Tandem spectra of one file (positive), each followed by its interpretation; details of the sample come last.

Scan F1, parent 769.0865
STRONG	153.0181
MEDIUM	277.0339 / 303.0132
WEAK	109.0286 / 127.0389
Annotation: Composition C34H25O21+; not identified further. Estimated probability 0.98. Elutes at 4.4 min.

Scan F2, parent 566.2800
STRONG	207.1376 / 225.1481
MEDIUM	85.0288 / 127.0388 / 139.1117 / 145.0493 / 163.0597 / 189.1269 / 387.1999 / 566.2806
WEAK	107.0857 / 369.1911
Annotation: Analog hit: jasminoside R | CC1=C(C(=O)OC2OC(COC3OC(CO)C(O)C(O)C3O)C(O)C(O)C2O)C(C)(C)CC=C1 | [M+NH4]+ | delta +58.0419 | +C3H6O. Formula C25H40O13, [M+NH4]+. The formula is firmer than the structure. Elutes at 4.5 min.

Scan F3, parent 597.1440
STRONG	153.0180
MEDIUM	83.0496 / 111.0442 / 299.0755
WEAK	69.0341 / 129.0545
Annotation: Composition C26H29O16+; not identified further. Estimated probability 0.93. Elutes at 4.5 min.

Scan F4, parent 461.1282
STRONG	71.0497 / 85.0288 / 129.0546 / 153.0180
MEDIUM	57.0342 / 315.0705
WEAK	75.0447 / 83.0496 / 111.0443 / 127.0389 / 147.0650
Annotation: Composition C19H25O13+; not identified further. Estimated probability 0.99. Elutes at 4.6 min.
Structure candidates for C19H26O14 [M+H-H2O]+, most likely first: CC1OC(OCC2OC(OC(=O)c3cc(O)c(O)c(O)c3)C(O)C(O)C2O)C(O)C(O)C1O 16%; none of these 84%

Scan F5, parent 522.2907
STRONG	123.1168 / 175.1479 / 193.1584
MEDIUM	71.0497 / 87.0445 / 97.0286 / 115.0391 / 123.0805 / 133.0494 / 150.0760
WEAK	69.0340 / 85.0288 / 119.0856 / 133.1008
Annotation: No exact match. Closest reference: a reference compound, CC(O)C=CC1C(C)CC(OC2OC(COC3OCC(O)(CO)C3O)C(O)C(O)C2O)CC1(C)C ([M+NH4]+ 524.3065), shifted by -2.0157 (-H2). Likely C24H40O11, observed as [M+NH4]+. Treat the relationship as a lead only. Elutes at 5.0 min.

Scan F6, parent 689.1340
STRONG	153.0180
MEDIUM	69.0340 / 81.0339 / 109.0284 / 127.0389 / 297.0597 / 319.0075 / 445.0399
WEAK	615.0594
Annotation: Ion C31H29O18+, likely [M+H]+ of C31H28O18; structure open. Likely class: Tannins. Estimated probability 0.93. Elutes at 5.2 min.

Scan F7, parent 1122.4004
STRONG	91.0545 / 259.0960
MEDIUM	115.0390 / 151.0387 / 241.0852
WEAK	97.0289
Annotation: Ion C52H68NO26+, likely [2M+NH4]+ of C26H32O13; structure open. Likely class: Benzene and substituted derivatives. Another ion of the same compound would help confirm this. Estimated probability 0.92. Elutes at 5.3 min.

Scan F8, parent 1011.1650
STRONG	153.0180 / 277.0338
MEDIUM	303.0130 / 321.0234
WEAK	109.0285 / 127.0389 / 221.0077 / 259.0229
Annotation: Composition C45H39O27+; not identified further. Another ion of the same compound would help confirm this. Estimated probability 0.91. Elutes at 5.3 min.

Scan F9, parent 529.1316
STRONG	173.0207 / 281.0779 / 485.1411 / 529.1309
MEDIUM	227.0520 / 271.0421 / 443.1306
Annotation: Ion C24H26NaO12+, likely [M+Na]+ of C24H26O12; structure open. Estimated probability 0.96. Elutes at 6.0 min.

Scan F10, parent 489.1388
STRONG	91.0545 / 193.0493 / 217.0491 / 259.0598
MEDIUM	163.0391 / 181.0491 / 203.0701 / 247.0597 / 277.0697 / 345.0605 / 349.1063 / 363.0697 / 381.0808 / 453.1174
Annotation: Ion formula probably C24H25O11+. Estimated probability 0.83. Elutes at 6.0 min.

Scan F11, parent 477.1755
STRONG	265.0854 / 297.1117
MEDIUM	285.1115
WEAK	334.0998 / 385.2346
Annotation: Composition C24H29O10+; not identified further. Estimated probability 0.96. Elutes at 6.1 min.

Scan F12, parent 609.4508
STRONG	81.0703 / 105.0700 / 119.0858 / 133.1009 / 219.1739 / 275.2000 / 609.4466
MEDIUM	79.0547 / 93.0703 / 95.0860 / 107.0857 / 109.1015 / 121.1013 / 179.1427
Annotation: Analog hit: DG 36:6 | [M+H-H2O]+ | delta +13.9793 | +O -H2. Ion formula C39H61O5+. Treat the relationship as a lead only. Elutes at 7.3 min.

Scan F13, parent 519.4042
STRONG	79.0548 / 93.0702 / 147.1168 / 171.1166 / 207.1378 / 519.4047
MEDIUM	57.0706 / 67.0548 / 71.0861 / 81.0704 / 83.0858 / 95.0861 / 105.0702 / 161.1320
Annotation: Ion formula probably C32H55O5+. Estimated probability 0.85. Elutes at 7.3 min.

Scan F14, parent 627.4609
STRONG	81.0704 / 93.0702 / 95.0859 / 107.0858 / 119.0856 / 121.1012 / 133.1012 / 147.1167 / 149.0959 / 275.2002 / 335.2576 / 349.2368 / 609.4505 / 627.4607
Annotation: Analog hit: DG 36:6 | [M+H]+ | delta +13.9793 | +O -H2. Formula C39H62O6, [M+H]+. The scaffold is a hypothesis. Elutes at 7.6 min.

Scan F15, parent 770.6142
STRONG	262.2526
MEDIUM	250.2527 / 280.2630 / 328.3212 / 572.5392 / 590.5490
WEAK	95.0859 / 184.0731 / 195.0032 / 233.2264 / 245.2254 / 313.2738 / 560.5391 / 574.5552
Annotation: [M+H]+ of HexCer 38:2;O3, C44H83NO9. Estimated probability 0.94. Elutes at 8.3 min.

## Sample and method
Organism or sample type: Acer saccharum
Acquired on: Orbitrap Fusion
Run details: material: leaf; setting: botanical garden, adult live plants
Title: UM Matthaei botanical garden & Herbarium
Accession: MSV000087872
